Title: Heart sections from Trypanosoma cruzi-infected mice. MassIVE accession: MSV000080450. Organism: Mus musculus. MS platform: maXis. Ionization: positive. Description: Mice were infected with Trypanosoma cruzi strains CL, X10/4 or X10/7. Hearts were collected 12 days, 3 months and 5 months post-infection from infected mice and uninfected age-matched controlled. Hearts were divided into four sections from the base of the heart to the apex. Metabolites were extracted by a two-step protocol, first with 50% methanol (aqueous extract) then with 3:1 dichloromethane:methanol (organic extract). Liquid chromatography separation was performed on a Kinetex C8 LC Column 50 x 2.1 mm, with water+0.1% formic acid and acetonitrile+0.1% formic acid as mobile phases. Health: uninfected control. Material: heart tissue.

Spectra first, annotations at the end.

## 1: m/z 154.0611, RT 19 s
VS (>50%): [136.050 [C6H6N3O+ (loss of H2O)]]
M (5-20%): [120.033, 85.078, 154.058, 95.062 [C5H7N2+ (loss of CHNO2)]]
## 2: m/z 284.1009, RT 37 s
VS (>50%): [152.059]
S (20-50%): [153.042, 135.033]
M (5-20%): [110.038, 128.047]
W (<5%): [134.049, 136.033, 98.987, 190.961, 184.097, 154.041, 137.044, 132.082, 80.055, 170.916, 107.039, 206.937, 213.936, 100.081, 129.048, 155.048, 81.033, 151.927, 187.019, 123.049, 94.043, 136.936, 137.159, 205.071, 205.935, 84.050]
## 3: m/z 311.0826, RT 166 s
VS (>50%): [92.052 [C3H10NS+], 108.047 [C3H10NOS+], 156.079]
S (20-50%): [311.082 [C12H15N4O4S+ precursor]]
M (5-20%): [156.013, 154.064, 80.052, 110.063, 173.060, 141.055 [C7H9O3+], 245.104 [C12H13N4O2+ (loss of H2O2S)], 155.071 [C8H11O3+], 127.053 [C10H7+], 218.026, 125.061 [C7H9O2+], 120.056, 109.048, 124.054, 126.069]
W (<5%): [93.058, 82.034, 230.082, 157.080, 81.049, 110.037, 142.061, 246.106, 172.050 [C9H6N3O+], 99.058, 111.021, 95.049, 79.055, 89.074, 105.072, 140.049, 106.990]
## 4: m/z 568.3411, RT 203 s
VS (>50%): [184.076 [C12H10NO+]]
S (20-50%): [86.099, 125.002, 104.109]
M (5-20%): [568.339 [C30H51NO7P+ precursor], 98.987]
W (<5%): [185.082, 91.056, 550.331, 87.103, 143.010, 79.056, 81.072, 131.087, 105.112, 126.004, 258.108, 166.064, 93.073, 551.334, 105.050, 105.071, 133.107]
## 5: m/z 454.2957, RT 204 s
VS (>50%): [313.277 [C19H37O3+]]
S (20-50%): [98.988]
M (5-20%): [282.281 [C18H36NO+], 454.296 [C21H45NO7P+ precursor], 314.280, 81.073, 95.088]
W (<5%): [436.284, 85.103, 283.284, 311.265, 393.246, 280.262, 83.089, 123.118, 184.075, 97.102, 155.011, 93.070, 114.068, 86.099, 218.194, 437.294, 82.074, 139.154, 273.055, 239.237, 313.391, 153.997, 188.151, 198.060, 208.073, 169.171, 229.082, 123.055, 205.130]
## 6: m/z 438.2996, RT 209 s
VS (>50%): [266.286 [C18H36N+]]
S (20-50%): [438.300 [C21H45NO6P+ precursor], 98.986 [H4O4P+]]
M (5-20%): [284.297 [C18H38NO+], 267.290, 95.089, 155.010 [C3H8O5P+], 91.053, 420.291, 84.084, 285.302]
W (<5%): [82.069, 180.093, 123.054, 270.910, 364.268, 184.072, 178.165, 225.170, 225.129, 181.099, 193.058, 187.010, 155.088, 191.005, 422.291, 86.099, 201.090, 255.086, 85.026, 158.080, 105.055, 142.024, 143.074, 377.904, 125.121]
## 7: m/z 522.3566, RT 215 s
VS (>50%): [184.076 [C12H10NO+], 86.099, 125.002]
S (20-50%): [104.109]
M (5-20%): [98.987, 522.356 [C26H53NO7P+ precursor], 520.341, 185.078]
W (<5%): [87.103, 143.013, 81.073, 83.088, 79.057, 258.111, 105.113, 95.087, 193.123, 504.346, 337.277, 186.081, 93.073, 116.998]
## 8: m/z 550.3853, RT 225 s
VS (>50%): [184.076 [C12H10NO+]]
S (20-50%): [86.099, 125.002, 104.108 [C5H14NO+], 550.389 [C28H57NO7P+ precursor]]
W (<5%): [83.086 [C6H11+], 143.014, 105.113, 126.008, 95.055, 220.006, 367.325, 81.070, 185.078, 98.988, 207.103, 109.101, 143.094, 488.286, 274.062, 109.066, 276.096, 95.087, 347.204, 438.992, 83.053, 110.075, 203.020, 258.127, 215.918, 313.274, 365.047, 87.103, 120.089, 130.064, 93.070]
## 9: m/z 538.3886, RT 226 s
VS (>50%): [184.076 [C12H10NO+], 86.099]
S (20-50%): [125.002, 104.110, 538.388 [C27H57NO7P+ precursor]]
M (5-20%): [185.084, 98.986 [H4O4P+]]
W (<5%): [355.319, 105.112, 520.380, 166.066, 143.015, 126.002, 95.089, 109.105, 245.144, 327.196, 192.115, 148.093, 87.102, 437.218, 167.031]
## 10: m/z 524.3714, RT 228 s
VS (>50%): [184.075, 125.002, 86.099]
S (20-50%): [104.109]
M (5-20%): [524.372 [C26H55NO7P+ precursor], 98.986, 522.357]
W (<5%): [185.079, 143.012, 105.113, 341.307 [C21H41O3+], 95.088, 87.102, 339.289, 258.112, 166.062 [C5H13NO3P+]]
## 11: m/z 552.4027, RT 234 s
VS (>50%): [184.075, 86.099]
S (20-50%): [125.001 [C2H6O4P+], 104.108 [C5H14NO+]]
M (5-20%): [552.400 [C28H59NO7P+ precursor], 98.985 [H4O4P+]]
W (<5%): [81.072, 89.062, 534.392, 185.081, 186.076, 258.111, 126.008, 238.137, 220.016, 143.012, 535.407, 369.354, 255.945, 313.191, 138.037, 187.096, 98.066, 133.088, 127.055, 151.146, 173.073, 95.090, 110.107, 170.074]
## 12: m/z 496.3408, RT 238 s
VS (>50%): [184.075, 125.002, 86.099]
M (5-20%): [104.108 [C5H14NO+], 496.337 [C24H51NO7P+ precursor], 98.987, 185.081, 105.114, 84.088, 166.068]
W (<5%): [163.027, 478.319, 313.271, 297.112, 174.070, 77.038, 81.071, 87.095, 108.076, 155.011, 271.184, 89.064, 91.053, 107.086, 136.932, 240.033, 110.072, 494.362, 79.055, 108.048, 340.293, 145.102, 147.120, 88.104, 253.251, 199.040]
## 13: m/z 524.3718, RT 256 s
VS (>50%): [184.076 [C12H10NO+], 86.099, 125.002]
S (20-50%): [104.109, 524.372 [C26H55NO7P+ precursor]]
M (5-20%): [98.987, 341.309]
W (<5%): [143.014, 258.108, 342.305, 185.082, 105.113, 86.060, 155.013, 166.065 [C12H8N+], 87.101, 88.041 [C3H6NO2+], 83.093, 163.018, 173.000, 333.021, 124.893, 84.083, 245.984, 109.080, 81.074, 85.103 [C6H13+], 305.108, 116.996, 463.214, 506.393, 79.055 [C6H7+], 249.261, 267.063, 444.340, 159.119]

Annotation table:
1 (154.0611): C6H8N3O2+; most likely C6H7N3O2 as [M+H]+. No structure assigned.
Candidates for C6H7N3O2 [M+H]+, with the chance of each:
- 2-Amino-4-methylpyrimidine-5-carboxylic acid, Cc1nc(N)ncc1C(=O)O: 0.07
- 4-amino-6-methylpyrimidine-5-carboxylic acid, Cc1ncnc(N)c1C(=O)O: 0.07
- something else: 0.86
2 (284.1009): C10H14N5O5+; most likely C10H13N5O5 as [M+H]+. No structure assigned. Class: Purine nucleosides. Estimated probability 0.98.
Candidates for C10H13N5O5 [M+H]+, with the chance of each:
- Guanosine, Nc1nc2c(ncn2C2OC(CO)C(O)C2O)c(=O)[nH]1: 0.42
- something else: 0.58
3 (311.0826): C12H14N4O4S, seen as [M+H]+. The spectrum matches Sulfadimethoxine, COc1cc(NS(=O)(=O)c2ccc(N)cc2)nc(OC)n1 (MSI level 2). (Benzene and substituted derivatives)
4 (568.3411): C30H50NO7P, seen as [M+H]+: LPC 22:6. The chain is known only by its carbons and double bonds. Belongs to lysophosphatidylcholine.
5 (454.2957): Fragments are those of a lysophosphatidylethanolamine. Mass fits LPE 16:0, C21H44NO7P, as [M+H]+. The spectrum gives chain length, not branching or attachment site.
6 (438.2996): Tentative: LPE O-16:1 (C21H44NO6P, [M+H]+). The chain is known only by its carbons and double bonds. Compound class: ether lysophosphatidylethanolamine.
7 (522.3566): Composition C26H53NO7P+; not identified further. Class: Glycerophospholipids.
8 (550.3853): Composition C28H57NO7P+; not identified further. Class: Glycerophospholipids. Estimated probability 1.00.
9 (538.3886): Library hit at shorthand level: LPC 19:0 | C27H56NO7P | [M+H]+. Branching and the place of the chain on the backbone are not determined. Belongs to lysophosphatidylcholine.
10 (524.3714): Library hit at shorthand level: LPC 18:0 | C26H54NO7P | [M+H]+. Alternative with the same formula: LPC 18:0 or its isomer PC O-18:0. Class: lysophosphatidylcholine.
11 (552.4027): [M+H]+ of LPC 20:0, C28H58NO7P (rule-based lipid annotation).
12 (496.3408): LPC 16:0, C24H50NO7P, [M+H]+; lysophosphatidylcholine by its class-specific fragments. Branching and the place of the chain on the backbone are not determined.
13 (524.3718): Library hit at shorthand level: LPC 18:0 | C26H54NO7P | [M+H]+. Ambiguous: LPC 18:0 or its isomer PC O-18:0 fits too. (lysophosphatidylcholine)
